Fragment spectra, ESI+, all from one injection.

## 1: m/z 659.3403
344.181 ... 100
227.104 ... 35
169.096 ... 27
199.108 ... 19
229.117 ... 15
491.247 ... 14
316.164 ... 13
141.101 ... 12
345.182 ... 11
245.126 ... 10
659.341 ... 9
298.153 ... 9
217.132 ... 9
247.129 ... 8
C32H47N6O9+; most likely C32H46N6O9 as [M+H]+. No structure assigned. Class: Carboxylic acids and derivatives. RT = 2.7 min.
Candidates for C32H46N6O9 [M+H]+, with the chance of each: CC(N)C(=O)N1CCCC1C(=O)NC(Cc1ccccc1)C(=O)N1CCCC1C(=O)NC(CCC(=O)O)C(=O)NC(C(=O)O)C(C)C (in silico), p=0.22; none of these, p=0.78
Annotated peaks: m/z 141.101 C7H13N2O+; m/z 169.096 C8H13N2O2+; m/z 199.108 C9H15N2O3+; m/z 659.341 C32H47N6O9+ precursor

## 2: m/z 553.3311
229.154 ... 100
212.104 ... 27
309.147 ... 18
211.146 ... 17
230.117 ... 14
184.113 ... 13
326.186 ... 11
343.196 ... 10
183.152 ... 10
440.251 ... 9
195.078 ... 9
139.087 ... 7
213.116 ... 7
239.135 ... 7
C26H45N6O7+; most likely C26H44N6O7 as [M+H]+. No structure assigned. Class: Peptidomimetics. RT = 2.4 min.
Annotated peaks: m/z 139.087 C7H11N2O+; m/z 184.113 C13H14N+; m/z 212.104 C9H14N3O3+; m/z 229.154 C11H21N2O3+; m/z 230.117 C14H16NO2+; m/z 239.135 C7H19N4O5+; m/z 309.147 C15H21N2O5+

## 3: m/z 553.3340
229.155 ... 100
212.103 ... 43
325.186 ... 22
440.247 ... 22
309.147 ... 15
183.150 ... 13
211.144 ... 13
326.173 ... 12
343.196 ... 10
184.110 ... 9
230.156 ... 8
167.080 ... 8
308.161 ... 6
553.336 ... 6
C26H45N6O7+; most likely C26H44N6O7 as [M+H]+. No structure assigned. RT = 2.5 min.
Annotated peaks: m/z 183.150 C10H19N2O+; m/z 211.144 C11H19N2O2+; m/z 212.103 C9H14N3O3+; m/z 229.155 C11H21N2O3+; m/z 308.161 C15H22N3O4+; m/z 309.147 C15H21N2O5+; m/z 326.173 C15H24N3O5+; m/z 440.247 C20H34N5O6+ (loss of C6H11NO); m/z 553.336 C26H45N6O7+ precursor

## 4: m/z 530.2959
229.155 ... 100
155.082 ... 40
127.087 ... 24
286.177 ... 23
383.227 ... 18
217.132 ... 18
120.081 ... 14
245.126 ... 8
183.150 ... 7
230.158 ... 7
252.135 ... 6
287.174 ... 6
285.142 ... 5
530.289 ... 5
C27H40N5O6+; most likely C27H39N5O6 as [M+H]+. No structure assigned. Class: Polypeptides. RT = 2.8 min.
Candidates for C27H39N5O6 [M+H]+, with the chance of each: CCC(C)C(NC(=O)C1CCCN1C(=O)CNC(=O)C1CCCN1C(=O)C(N)Cc1ccccc1)C(=O)O, p=0.30; CC(C)CC(NC(=O)C1CCCN1C(=O)CNC(=O)C1CCCN1C(=O)C(N)Cc1ccccc1)C(=O)O (in silico), p=0.07; none of these, p=0.63
Annotated peaks: m/z 120.081 C8H10N+; m/z 127.087 C6H11N2O+; m/z 155.082 C7H11N2O2+; m/z 183.150 C10H19N2O+; m/z 217.132 C13H17N2O+; m/z 229.155 C11H21N2O3+; m/z 252.135 C12H18N3O3+; m/z 285.142 C13H21N2O5+

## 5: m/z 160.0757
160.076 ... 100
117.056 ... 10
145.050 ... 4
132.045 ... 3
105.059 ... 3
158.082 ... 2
C10H10NO+; most likely C10H9NO as [M+H]+. No structure assigned. RT = 2.1 min.
Candidates for C10H9NO [M+H]+, with the chance of each: 6-methoxyquinoline, COc1ccc2ncccc2c1, p=0.41; 5-ethenoxy-1H-cyclopenta[b]pyridine, C=COc1ccc2[nH]cccc1-2, p=0.05; 1-(7H-indol-2-yl)ethanone, CC(=O)C1=CC2=CC=CCC2=N1, p=0.05; none of these, p=0.49
Annotated peaks: m/z 132.045 C8H6NO+ (loss of C2H4); m/z 160.076 C10H10NO+ precursor

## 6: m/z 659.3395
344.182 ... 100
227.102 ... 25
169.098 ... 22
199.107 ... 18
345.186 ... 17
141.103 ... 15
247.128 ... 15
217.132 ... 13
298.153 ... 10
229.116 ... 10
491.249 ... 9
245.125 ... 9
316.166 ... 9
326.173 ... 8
C32H47N6O9+; most likely C32H46N6O9 as [M+H]+. No structure assigned. Class: Carboxylic acids and derivatives. RT = 2.7 min.
Candidates for C32H46N6O9 [M+H]+, with the chance of each: CC(N)C(=O)N1CCCC1C(=O)NC(Cc1ccccc1)C(=O)N1CCCC1C(=O)NC(CCC(=O)O)C(=O)NC(C(=O)O)C(C)C (in silico), p=0.22; none of these, p=0.78
Annotated peaks: m/z 141.103 C7H13N2O+; m/z 169.098 C8H13N2O2+; m/z 199.107 C9H15N2O3+; m/z 245.125 C9H17N4O4+

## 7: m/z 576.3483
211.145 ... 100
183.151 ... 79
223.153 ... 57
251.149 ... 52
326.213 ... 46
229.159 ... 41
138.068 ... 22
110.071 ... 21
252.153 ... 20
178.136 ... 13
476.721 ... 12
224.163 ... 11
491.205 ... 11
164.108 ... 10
C28H46N7O6+; most likely C28H45N7O6 as [M+H]+. No structure assigned. Class: Polypeptides. RT = 2.9 min.
Candidates for C28H45N7O6 [M+H]+, with the chance of each: CC(C)CC(NC(=O)C1CCCN1C(=O)C(CC(C)C)NC(=O)C(N)Cc1cnc[nH]1)C(=O)N1CCCC1C(=O)O, p=0.13; CCC(C)C(NC(=O)C1CCCN1C(=O)C(NC(=O)C(N)Cc1cnc[nH]1)C(C)CC)C(=O)N1CCCC1C(=O)O (in silico), p=0.04; CCC(C)C(NC(=O)C(N)Cc1cnc[nH]1)C(=O)N1CCCC1C(=O)NC(CC(C)C)C(=O)N1CCCC1C(=O)O (in silico), p=0.03; none of these, p=0.80
Annotated peaks: m/z 110.071 C5H8N3+; m/z 164.108 C10H14NO+; m/z 183.151 C10H19N2O+; m/z 211.145 C11H19N2O2+; m/z 229.159 C16H21O+

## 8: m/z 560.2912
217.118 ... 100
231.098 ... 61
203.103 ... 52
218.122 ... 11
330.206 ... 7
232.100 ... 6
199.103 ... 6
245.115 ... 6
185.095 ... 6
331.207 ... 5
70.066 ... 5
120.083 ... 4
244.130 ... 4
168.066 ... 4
C24H42N5O10+; most likely C24H41N5O10 as [M+H]+. No structure assigned. Class: Polypeptides. RT = 2.2 min.
Candidates for C24H41N5O10 [M+H]+, with the chance of each: CCC(C)C(NC(=O)C(CCC(=O)O)NC(=O)C(N)C(C)O)C(=O)N1CCCC1C(=O)NC(C(=O)O)C(C)O (in silico), p=0.10; CC(C)CC(NC(=O)C(CCC(=O)O)NC(=O)C(N)C(C)O)C(=O)N1CCCC1C(=O)NC(C(=O)O)C(C)O (in silico), p=0.05; none of these, p=0.85
Annotated peaks: m/z 70.066 C4H8N+; m/z 185.095 C13H13O+; m/z 199.103 C4H15N4O5+; m/z 203.103 C8H15N2O4+; m/z 217.118 C9H17N2O4+; m/z 231.098 C9H15N2O5+; m/z 330.206 C20H28NO3+

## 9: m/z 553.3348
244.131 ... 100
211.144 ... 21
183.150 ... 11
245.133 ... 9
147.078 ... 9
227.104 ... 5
Ion formula C26H45N6O7+; adduct and structure open. RT = 2.3 min.
Annotated peaks: m/z 183.150 C10H19N2O+; m/z 211.144 C11H19N2O2+

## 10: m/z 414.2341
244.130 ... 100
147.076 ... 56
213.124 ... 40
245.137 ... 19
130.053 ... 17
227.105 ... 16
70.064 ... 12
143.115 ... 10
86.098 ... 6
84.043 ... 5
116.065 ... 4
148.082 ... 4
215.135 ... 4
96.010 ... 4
C18H32N5O6+; most likely C18H31N5O6 as [M+H]+. No structure assigned. Class: Polypeptides. RT = 1.9 min.
Candidates for C18H31N5O6 [M+H]+, with the chance of each: CCC(C)C(NC(=O)CN)C(=O)N1CCCC1C(=O)NC(CCC(N)=O)C(=O)O (in silico), p=0.12; CC(C)CC(NC(=O)CN)C(=O)N1CCCC1C(=O)NC(CCC(N)=O)C(=O)O (in silico), p=0.08; none of these, p=0.80
Annotated peaks: m/z 70.064 C4H8N+; m/z 86.098 C5H12N+; m/z 147.076 C5H11N2O3+; m/z 213.124 C10H17N2O3+; m/z 245.137 C12H21O5+ (loss of C6H11N5O)

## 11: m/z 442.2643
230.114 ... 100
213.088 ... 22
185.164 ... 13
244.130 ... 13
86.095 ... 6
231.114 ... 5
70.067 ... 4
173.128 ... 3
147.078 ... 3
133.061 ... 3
C20H36N5O6+; most likely C20H35N5O6 as [M+H]+. No structure assigned. RT = 1.8 min.
Candidates for C20H35N5O6 [M+H]+, with the chance of each: CCC(C)C(N)C(=O)NC(C(=O)N1CCCC1C(=O)NC(CC(N)=O)C(=O)O)C(C)C (in silico), p=0.08; CC(C)CC(N)C(=O)NC(C(=O)N1CCCC1C(=O)NC(CC(N)=O)C(=O)O)C(C)C (in silico), p=0.04; none of these, p=0.88
Annotated peaks: m/z 86.095 C5H12N+; m/z 185.164 C10H21N2O+; m/z 213.088 C9H13N2O4+; m/z 230.114 C9H16N3O4+; m/z 231.114 C13H15N2O2+; m/z 244.130 C10H18N3O4+ (loss of C10H18N2O2)

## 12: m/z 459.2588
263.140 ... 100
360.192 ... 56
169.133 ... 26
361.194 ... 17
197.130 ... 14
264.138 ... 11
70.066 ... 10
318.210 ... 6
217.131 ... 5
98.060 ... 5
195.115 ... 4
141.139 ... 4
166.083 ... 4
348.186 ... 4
C24H35N4O5+; most likely C24H34N4O5 as [M+H]+. No structure assigned. Class: Polypeptides. RT = 2.7 min.
Candidates for C24H34N4O5 [M+H]+, with the chance of each: CC(C)C(N)C(=O)N1CCCC1C(=O)N1CCCC1C(=O)NC(Cc1ccccc1)C(=O)O (in silico), p=0.23; none of these, p=0.77
Annotated peaks: m/z 70.066 C4H8N+; m/z 98.060 C5H8NO+; m/z 169.133 C9H17N2O+; m/z 197.130 C10H17N2O2+; m/z 264.138 C18H18NO+ (loss of C6H17N3O4); m/z 360.192 C19H26N3O4+ (loss of C5H9NO)

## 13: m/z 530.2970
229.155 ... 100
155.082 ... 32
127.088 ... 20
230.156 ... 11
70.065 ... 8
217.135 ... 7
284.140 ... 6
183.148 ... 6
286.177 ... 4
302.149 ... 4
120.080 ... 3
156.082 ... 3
C27H40N5O6+; most likely C27H39N5O6 as [M+H]+. No structure assigned. Class: Polypeptides. RT = 2.9 min.
Candidates for C27H39N5O6 [M+H]+, with the chance of each: CCC(C)C(NC(=O)C1CCCN1C(=O)C(Cc1ccccc1)NC(=O)C1CCCN1C(=O)CN)C(=O)O, p=0.49; CC(C)CC(NC(=O)C1CCCN1C(=O)C(Cc1ccccc1)NC(=O)C1CCCN1C(=O)CN)C(=O)O, p=0.21; none of these, p=0.30
Annotated peaks: m/z 70.065 C4H8N+; m/z 127.088 C6H11N2O+; m/z 155.082 C7H11N2O2+; m/z 217.135 C13H17N2O+; m/z 229.155 C11H21N2O3+

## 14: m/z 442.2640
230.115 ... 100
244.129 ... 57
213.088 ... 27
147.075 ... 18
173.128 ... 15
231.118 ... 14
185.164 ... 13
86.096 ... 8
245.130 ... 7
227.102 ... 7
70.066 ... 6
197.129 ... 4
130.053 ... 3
C20H36N5O6+; most likely C20H35N5O6 as [M+H]+. No structure assigned. RT = 1.9 min.
Candidates for C20H35N5O6 [M+H]+, with the chance of each: CCC(C)C(N)C(=O)NC(C(=O)N1CCCC1C(=O)NC(CC(N)=O)C(=O)O)C(C)C (in silico), p=0.09; CC(C)CC(N)C(=O)NC(C(=O)N1CCCC1C(=O)NC(CC(N)=O)C(=O)O)C(C)C (in silico), p=0.06; none of these, p=0.85
Annotated peaks: m/z 70.066 C4H8N+; m/z 86.096 C5H12N+; m/z 147.075 C5H11N2O3+; m/z 173.128 C8H17N2O2+; m/z 185.164 C10H21N2O+; m/z 197.129 C10H17N2O2+; m/z 213.088 C9H13N2O4+; m/z 227.102 C10H15N2O4+; m/z 230.115 C9H16N3O4+; m/z 244.129 C10H18N3O4+ (loss of C10H18N2O2)

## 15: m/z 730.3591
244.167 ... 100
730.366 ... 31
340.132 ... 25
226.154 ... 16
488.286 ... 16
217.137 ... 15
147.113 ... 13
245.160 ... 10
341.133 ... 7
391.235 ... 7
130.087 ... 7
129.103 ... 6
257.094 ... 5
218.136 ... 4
C35H52N7O8S+; most likely C35H51N7O8S as [M+H]+. No structure assigned. Class: Polypeptides. RT = 2.7 min.
Candidates for C35H51N7O8S [M+H]+, with the chance of each: CSCCC(NC(=O)C1CCC(=O)N1)C(=O)N1CCCC1C(=O)NC(Cc1ccccc1)C(=O)N1CCCC1C(=O)NC(CCCCN)C(=O)O (in silico), p=0.22; none of these, p=0.78
Annotated peaks: m/z 129.103 C6H13N2O+; m/z 130.087 C6H12NO2+; m/z 147.113 C6H15N2O2+; m/z 217.137 C10H21N2OS+; m/z 226.154 C11H20N3O2+; m/z 730.366 C35H52N7O8S+ precursor

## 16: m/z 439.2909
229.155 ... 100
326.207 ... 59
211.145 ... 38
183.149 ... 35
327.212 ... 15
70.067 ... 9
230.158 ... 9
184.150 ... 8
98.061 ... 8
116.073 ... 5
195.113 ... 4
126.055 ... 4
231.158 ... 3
C22H39N4O5+; most likely C22H38N4O5 as [M+H]+. No structure assigned. Class: Polypeptides. RT = 2.6 min.
Candidates for C22H38N4O5 [M+H]+, with the chance of each: CC(C)CC(N)C(=O)N1CCCC1C(=O)N1CCCC1C(=O)NC(CC(C)C)C(=O)O, p=0.13; CCC(C)C(N)C(=O)N1CCCC1C(=O)N1CCCC1C(=O)NC(CC(C)C)C(=O)O (in silico), p=0.06; CCC(C)C(N)C(=O)N1CCCC1C(=O)N1CCCC1C(=O)NC(C(=O)O)C(C)CC (in silico), p=0.05; CCC(C)C(NC(=O)C1CCCN1C(=O)C1CCCN1C(=O)C(N)CC(C)C)C(=O)O (in silico), p=0.04; none of these, p=0.72
Annotated peaks: m/z 70.067 C4H8N+; m/z 98.061 C5H8NO+; m/z 126.055 C6H8NO2+; m/z 183.149 C10H19N2O+; m/z 195.113 C10H15N2O2+; m/z 211.145 C11H19N2O2+; m/z 229.155 C11H21N2O3+; m/z 326.207 C16H28N3O4+ (loss of C6H11NO)

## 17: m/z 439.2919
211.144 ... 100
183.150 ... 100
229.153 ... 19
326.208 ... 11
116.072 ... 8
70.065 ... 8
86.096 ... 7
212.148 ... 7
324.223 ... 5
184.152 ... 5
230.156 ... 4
C22H39N4O5+; most likely C22H38N4O5 as [M+H]+. No structure assigned. Class: Polypeptides. RT = 2.7 min.
Candidates for C22H38N4O5 [M+H]+, with the chance of each: CC(C)CC(N)C(=O)N1CCCC1C(=O)NC(CC(C)C)C(=O)N1CCCC1C(=O)O (in silico), p=0.07; CCC(C)C(N)C(=O)N1CCCC1C(=O)NC(CC(C)C)C(=O)N1CCCC1C(=O)O (in silico), p=0.04; CCC(C)C(NC(=O)C1CCCN1C(=O)C(N)CC(C)C)C(=O)N1CCCC1C(=O)O (in silico), p=0.03; none of these, p=0.86
Annotated peaks: m/z 70.065 C4H8N+; m/z 86.096 C5H12N+; m/z 116.072 C5H10NO2+; m/z 183.150 C10H19N2O+; m/z 211.144 C11H19N2O2+; m/z 229.153 C11H21N2O3+

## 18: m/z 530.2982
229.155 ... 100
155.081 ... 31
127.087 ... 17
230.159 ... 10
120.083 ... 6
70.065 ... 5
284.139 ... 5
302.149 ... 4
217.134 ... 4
C27H40N5O6+; most likely C27H39N5O6 as [M+H]+. No structure assigned. Class: Polypeptides. RT = 2.9 min.
Candidates for C27H39N5O6 [M+H]+, with the chance of each: CCC(C)C(NC(=O)C1CCCN1C(=O)C(Cc1ccccc1)NC(=O)C1CCCN1C(=O)CN)C(=O)O, p=0.49; CC(C)CC(NC(=O)C1CCCN1C(=O)C(Cc1ccccc1)NC(=O)C1CCCN1C(=O)CN)C(=O)O, p=0.21; none of these, p=0.30
Annotated peaks: m/z 70.065 C4H8N+; m/z 120.083 C8H10N+; m/z 127.087 C6H11N2O+; m/z 155.081 C7H11N2O2+; m/z 229.155 C11H21N2O3+; m/z 284.139 C16H18N3O2+

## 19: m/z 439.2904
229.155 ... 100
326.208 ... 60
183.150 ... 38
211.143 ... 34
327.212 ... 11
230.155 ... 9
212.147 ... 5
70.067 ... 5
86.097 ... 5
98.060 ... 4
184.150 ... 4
C22H39N4O5+; most likely C22H38N4O5 as [M+H]+. No structure assigned. Class: Polypeptides. RT = 2.5 min.
Candidates for C22H38N4O5 [M+H]+, with the chance of each: CC(C)CC(N)C(=O)N1CCCC1C(=O)N1CCCC1C(=O)NC(CC(C)C)C(=O)O, p=0.13; CCC(C)C(N)C(=O)N1CCCC1C(=O)N1CCCC1C(=O)NC(CC(C)C)C(=O)O (in silico), p=0.06; CCC(C)C(N)C(=O)N1CCCC1C(=O)N1CCCC1C(=O)NC(C(=O)O)C(C)CC (in silico), p=0.05; CCC(C)C(NC(=O)C1CCCN1C(=O)C1CCCN1C(=O)C(N)CC(C)C)C(=O)O (in silico), p=0.04; none of these, p=0.72
Annotated peaks: m/z 70.067 C4H8N+; m/z 86.097 C5H12N+; m/z 98.060 C5H8NO+; m/z 183.150 C10H19N2O+; m/z 211.143 C11H19N2O2+; m/z 229.155 C11H21N2O3+; m/z 230.155 C15H20NO+

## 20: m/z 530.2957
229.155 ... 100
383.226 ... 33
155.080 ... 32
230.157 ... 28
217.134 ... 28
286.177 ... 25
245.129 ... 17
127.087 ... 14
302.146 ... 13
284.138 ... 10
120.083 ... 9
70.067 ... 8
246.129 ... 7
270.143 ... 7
C27H40N5O6+; most likely C27H39N5O6 as [M+H]+. No structure assigned. Class: Polypeptides. RT = 2.7 min.
Candidates for C27H39N5O6 [M+H]+, with the chance of each: CCC(C)C(NC(=O)C1CCCN1C(=O)CNC(=O)C1CCCN1C(=O)C(N)Cc1ccccc1)C(=O)O, p=0.30; CC(C)CC(NC(=O)C1CCCN1C(=O)CNC(=O)C1CCCN1C(=O)C(N)Cc1ccccc1)C(=O)O (in silico), p=0.07; none of these, p=0.63
Annotated peaks: m/z 70.067 C4H8N+; m/z 127.087 C6H11N2O+; m/z 217.134 C13H17N2O+; m/z 229.155 C11H21N2O3+; m/z 245.129 C14H17N2O2+; m/z 246.129 C18H16N+; m/z 302.146 C11H20N5O5+

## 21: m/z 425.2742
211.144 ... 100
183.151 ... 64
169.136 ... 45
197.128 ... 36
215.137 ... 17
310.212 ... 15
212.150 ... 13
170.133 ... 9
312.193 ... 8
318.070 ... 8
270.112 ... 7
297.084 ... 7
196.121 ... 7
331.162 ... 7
C21H37N4O5+; most likely C21H36N4O5 as [M+H]+. No structure assigned. RT = 2.5 min.
Candidates for C21H36N4O5 [M+H]+, with the chance of each: CC(C)CC(N)C(=O)N1CCCC1C(=O)NC(C(=O)N1CCCC1C(=O)O)C(C)C (in silico), p=0.14; CCC(C)C(N)C(=O)N1CCCC1C(=O)NC(C(=O)N1CCCC1C(=O)O)C(C)C (in silico), p=0.04; none of these, p=0.82
Annotated peaks: m/z 183.151 C10H19N2O+; m/z 197.128 C10H17N2O2+; m/z 211.144 C11H19N2O2+; m/z 215.137 C10H19N2O3+; m/z 310.212 C16H28N3O3+ (loss of C5H9NO2)

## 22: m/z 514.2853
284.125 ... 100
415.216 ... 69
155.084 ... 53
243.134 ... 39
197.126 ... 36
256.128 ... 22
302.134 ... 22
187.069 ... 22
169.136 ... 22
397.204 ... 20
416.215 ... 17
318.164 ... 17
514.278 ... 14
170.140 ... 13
C23H40N5O8+; most likely C23H39N5O8 as [M+H]+. No structure assigned. RT = 2.3 min.
Annotated peaks: m/z 155.084 C12H11+; m/z 170.140 C7H16N5+; m/z 243.134 C11H19N2O4+; m/z 256.128 C11H18N3O4+; m/z 284.125 C12H18N3O5+; m/z 397.204 C18H29N4O6+ (loss of C5H11NO2); m/z 415.216 C18H31N4O7+ (loss of C5H9NO)

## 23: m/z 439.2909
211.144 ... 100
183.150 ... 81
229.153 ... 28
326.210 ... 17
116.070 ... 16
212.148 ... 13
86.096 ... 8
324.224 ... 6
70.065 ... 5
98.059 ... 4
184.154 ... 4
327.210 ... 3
C22H39N4O5+; most likely C22H38N4O5 as [M+H]+. No structure assigned. Class: Polypeptides. RT = 2.8 min.
Candidates for C22H38N4O5 [M+H]+, with the chance of each: CC(C)CC(N)C(=O)N1CCCC1C(=O)NC(CC(C)C)C(=O)N1CCCC1C(=O)O (in silico), p=0.07; CCC(C)C(N)C(=O)N1CCCC1C(=O)NC(CC(C)C)C(=O)N1CCCC1C(=O)O (in silico), p=0.04; CCC(C)C(NC(=O)C1CCCN1C(=O)C(N)CC(C)C)C(=O)N1CCCC1C(=O)O (in silico), p=0.03; none of these, p=0.86
Annotated peaks: m/z 70.065 C4H8N+; m/z 86.096 C5H12N+; m/z 116.070 C5H10NO2+; m/z 183.150 C10H19N2O+; m/z 211.144 C11H19N2O2+; m/z 229.153 C11H21N2O3+; m/z 324.224 C17H30N3O3+ (loss of C5H9NO2)

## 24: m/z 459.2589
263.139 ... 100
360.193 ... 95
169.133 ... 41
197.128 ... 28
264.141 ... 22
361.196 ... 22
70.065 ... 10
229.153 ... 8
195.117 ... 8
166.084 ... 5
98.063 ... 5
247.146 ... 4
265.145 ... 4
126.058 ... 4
C24H35N4O5+; most likely C24H34N4O5 as [M+H]+. No structure assigned. Class: Polypeptides. RT = 2.5 min.
Candidates for C24H34N4O5 [M+H]+, with the chance of each: CC(C)C(N)C(=O)N1CCCC1C(=O)N1CCCC1C(=O)NC(Cc1ccccc1)C(=O)O (in silico), p=0.23; none of these, p=0.77
Annotated peaks: m/z 70.065 C4H8N+; m/z 169.133 C9H17N2O+; m/z 195.117 C15H15+; m/z 197.128 C10H17N2O2+; m/z 229.153 C11H21N2O3+; m/z 263.139 C14H19N2O3+ (loss of C10H16N2O2); m/z 360.193 C19H26N3O4+ (loss of C5H9NO)

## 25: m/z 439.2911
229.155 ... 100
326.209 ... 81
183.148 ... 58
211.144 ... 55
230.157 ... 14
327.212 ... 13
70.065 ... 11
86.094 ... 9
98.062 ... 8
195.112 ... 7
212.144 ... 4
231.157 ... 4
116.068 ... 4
C22H39N4O5+; most likely C22H38N4O5 as [M+H]+. No structure assigned. Class: Polypeptides. RT = 2.6 min.
Candidates for C22H38N4O5 [M+H]+, with the chance of each: CC(C)CC(N)C(=O)N1CCCC1C(=O)N1CCCC1C(=O)NC(CC(C)C)C(=O)O, p=0.09; CCC(C)C(N)C(=O)N1CCCC1C(=O)N1CCCC1C(=O)NC(CC(C)C)C(=O)O (in silico), p=0.07; CCC(C)C(NC(=O)C1CCCN1C(=O)C1CCCN1C(=O)C(N)CC(C)C)C(=O)O (in silico), p=0.04; CCC(C)C(N)C(=O)N1CCCC1C(=O)N1CCCC1C(=O)NC(C(=O)O)C(C)CC (in silico), p=0.04; none of these, p=0.76
Annotated peaks: m/z 70.065 C4H8N+; m/z 183.148 C10H19N2O+; m/z 195.112 C10H15N2O2+; m/z 211.144 C11H19N2O2+; m/z 229.155 C11H21N2O3+

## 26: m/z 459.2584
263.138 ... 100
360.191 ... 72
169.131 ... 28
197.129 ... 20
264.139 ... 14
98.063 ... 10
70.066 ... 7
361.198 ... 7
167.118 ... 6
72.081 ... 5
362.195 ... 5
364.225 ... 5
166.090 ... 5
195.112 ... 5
C24H35N4O5+; most likely C24H34N4O5 as [M+H]+. No structure assigned. Class: Polypeptides. RT = 2.7 min.
Candidates for C24H34N4O5 [M+H]+, with the chance of each: CC(C)C(N)C(=O)N1CCCC1C(=O)N1CCCC1C(=O)NC(Cc1ccccc1)C(=O)O (in silico), p=0.23; none of these, p=0.77
Annotated peaks: m/z 70.066 C4H8N+; m/z 72.081 C4H10N+; m/z 167.118 C9H15N2O+; m/z 195.112 C10H15N2O2+; m/z 197.129 C10H17N2O2+; m/z 360.191 C19H26N3O4+ (loss of C5H9NO); m/z 364.225 C19H30N3O4+ (loss of C5H5NO)

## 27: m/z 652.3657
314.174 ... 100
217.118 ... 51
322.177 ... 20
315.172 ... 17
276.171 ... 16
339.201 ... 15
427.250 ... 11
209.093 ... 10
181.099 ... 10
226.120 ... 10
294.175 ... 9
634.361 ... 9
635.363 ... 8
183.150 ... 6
C30H50N7O9+; most likely C30H49N7O9 as [M+H]+. No structure assigned. Class: Polypeptides. RT = 2.2 min.
Candidates for C30H49N7O9 [M+H]+, with the chance of each: CC(C)CC(NC(=O)C1CCCN1C(=O)C(N)CCC(N)=O)C(=O)N1CCCC1C(=O)N1CCCC1C(=O)NC(C(=O)O)C(C)O (in silico), p=0.08; CCC(C)C(NC(=O)C1CCCN1C(=O)C(N)CCC(N)=O)C(=O)N1CCCC1C(=O)N1CCCC1C(=O)NC(C(=O)O)C(C)O (in silico), p=0.04; none of these, p=0.88
Annotated peaks: m/z 181.099 C9H13N2O2+; m/z 183.150 C10H19N2O+; m/z 209.093 C10H13N2O3+; m/z 276.171 C15H22N3O2+; m/z 294.175 C10H24N5O5+; m/z 634.361 C30H48N7O8+ (loss of H2O)

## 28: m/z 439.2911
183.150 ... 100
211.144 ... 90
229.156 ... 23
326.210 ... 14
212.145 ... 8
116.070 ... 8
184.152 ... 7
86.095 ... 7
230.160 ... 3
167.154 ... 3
C22H39N4O5+; most likely C22H38N4O5 as [M+H]+. No structure assigned. Class: Polypeptides. RT = 2.7 min.
Candidates for C22H38N4O5 [M+H]+, with the chance of each: CC(C)CC(N)C(=O)N1CCCC1C(=O)NC(CC(C)C)C(=O)N1CCCC1C(=O)O (in silico), p=0.07; CCC(C)C(N)C(=O)N1CCCC1C(=O)NC(CC(C)C)C(=O)N1CCCC1C(=O)O (in silico), p=0.04; CCC(C)C(NC(=O)C1CCCN1C(=O)C(N)CC(C)C)C(=O)N1CCCC1C(=O)O (in silico), p=0.03; none of these, p=0.86
Annotated peaks: m/z 86.095 C5H12N+; m/z 116.070 C5H10NO2+; m/z 183.150 C10H19N2O+; m/z 211.144 C11H19N2O2+; m/z 229.156 C11H21N2O3+

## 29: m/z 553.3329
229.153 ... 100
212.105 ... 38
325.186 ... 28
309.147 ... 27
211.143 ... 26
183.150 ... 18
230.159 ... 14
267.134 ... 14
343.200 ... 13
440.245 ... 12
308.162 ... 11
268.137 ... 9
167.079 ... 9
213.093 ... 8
C26H45N6O7+; most likely C26H44N6O7 as [M+H]+. No structure assigned. RT = 2.5 min.
Annotated peaks: m/z 183.150 C10H19N2O+; m/z 211.143 C11H19N2O2+; m/z 229.153 C11H21N2O3+; m/z 268.137 C10H22NO7+; m/z 308.162 C15H22N3O4+; m/z 309.147 C15H21N2O5+; m/z 440.245 C20H34N5O6+ (loss of C6H11NO)

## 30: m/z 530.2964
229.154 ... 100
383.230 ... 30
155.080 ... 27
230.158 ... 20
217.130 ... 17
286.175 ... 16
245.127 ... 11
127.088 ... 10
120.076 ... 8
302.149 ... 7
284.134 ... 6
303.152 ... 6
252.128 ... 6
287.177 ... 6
C27H40N5O6+; most likely C27H39N5O6 as [M+H]+. No structure assigned. Class: Polypeptides. RT = 2.7 min.
Candidates for C27H39N5O6 [M+H]+, with the chance of each: CCC(C)C(NC(=O)C1CCCN1C(=O)CNC(=O)C1CCCN1C(=O)C(N)Cc1ccccc1)C(=O)O, p=0.38; CC(C)CC(NC(=O)C1CCCN1C(=O)CNC(=O)C1CCCN1C(=O)C(N)Cc1ccccc1)C(=O)O (in silico), p=0.12; none of these, p=0.50
Annotated peaks: m/z 120.076 C3H10N3O2+; m/z 127.088 C6H11N2O+; m/z 217.130 C8H17N4O3+; m/z 229.154 C11H21N2O3+; m/z 252.128 C7H18N5O5+; m/z 284.134 C11H18N5O4+; m/z 303.152 C13H23N2O6+

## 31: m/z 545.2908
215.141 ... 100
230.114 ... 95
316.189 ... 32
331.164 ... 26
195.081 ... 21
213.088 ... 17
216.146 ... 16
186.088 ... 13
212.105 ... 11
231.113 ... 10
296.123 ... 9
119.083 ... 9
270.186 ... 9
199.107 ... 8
C23H41N6O9+; most likely C23H40N6O9 as [M+H]+. No structure assigned. Class: Carboxylic acids and derivatives. RT = 1.9 min.
Candidates for C23H40N6O9 [M+H]+, with the chance of each: CC(C)C(NC(=O)C1CCCN1C(=O)C(NC(=O)C(CCC(N)=O)NC(=O)C(N)C(C)O)C(C)O)C(=O)O (in silico), p=0.22; none of these, p=0.78
Annotated peaks: m/z 186.088 C7H12N3O3+; m/z 195.081 C14H11O+; m/z 199.107 C9H15N2O3+; m/z 230.114 C9H16N3O4+; m/z 231.113 C13H15N2O2+; m/z 270.186 C18H24NO+; m/z 331.164 C13H23N4O6+

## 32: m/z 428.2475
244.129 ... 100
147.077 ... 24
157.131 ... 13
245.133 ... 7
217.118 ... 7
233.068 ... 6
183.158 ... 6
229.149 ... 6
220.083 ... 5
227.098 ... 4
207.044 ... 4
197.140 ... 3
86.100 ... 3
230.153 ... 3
C19H34N5O6+; most likely C19H33N5O6 as [M+H]+. No structure assigned. Class: Polypeptides. RT = 1.9 min.
Candidates for C19H33N5O6 [M+H]+, with the chance of each: CCC(C)C(NC(=O)C(C)N)C(=O)N1CCCC1C(=O)NC(CCC(N)=O)C(=O)O (in silico), p=0.14; CC(C)CC(NC(=O)C(C)N)C(=O)N1CCCC1C(=O)NC(CCC(N)=O)C(=O)O (in silico), p=0.09; none of these, p=0.77
Annotated peaks: m/z 147.077 C5H11N2O3+; m/z 217.118 C9H17N2O4+; m/z 227.098 C5H15N4O6+; m/z 244.129 C10H18N3O4+ (loss of C9H16N2O2)

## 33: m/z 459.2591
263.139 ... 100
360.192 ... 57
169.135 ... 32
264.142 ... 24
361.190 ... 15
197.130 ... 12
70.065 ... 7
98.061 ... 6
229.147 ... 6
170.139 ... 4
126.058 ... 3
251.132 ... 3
C24H35N4O5+; most likely C24H34N4O5 as [M+H]+. No structure assigned. Class: Polypeptides. RT = 2.6 min.
Candidates for C24H34N4O5 [M+H]+, with the chance of each: CC(C)C(N)C(=O)N1CCCC1C(=O)N1CCCC1C(=O)NC(Cc1ccccc1)C(=O)O (in silico), p=0.23; none of these, p=0.77
Annotated peaks: m/z 70.065 C4H8N+; m/z 98.061 C5H8NO+; m/z 169.135 C9H17N2O+; m/z 197.130 C10H17N2O2+; m/z 229.147 C13H17N4+; m/z 263.139 C14H19N2O3+ (loss of C10H16N2O2); m/z 360.192 C19H26N3O4+ (loss of C5H9NO)

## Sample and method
Organism: Pseudomonas aeruginosa
Mass spectrometer: microTOF LC
Preparation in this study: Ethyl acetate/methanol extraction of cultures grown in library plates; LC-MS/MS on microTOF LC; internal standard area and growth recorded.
Extract: ethyl acetate/methanol
Genotype: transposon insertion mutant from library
Strain: PA14
Data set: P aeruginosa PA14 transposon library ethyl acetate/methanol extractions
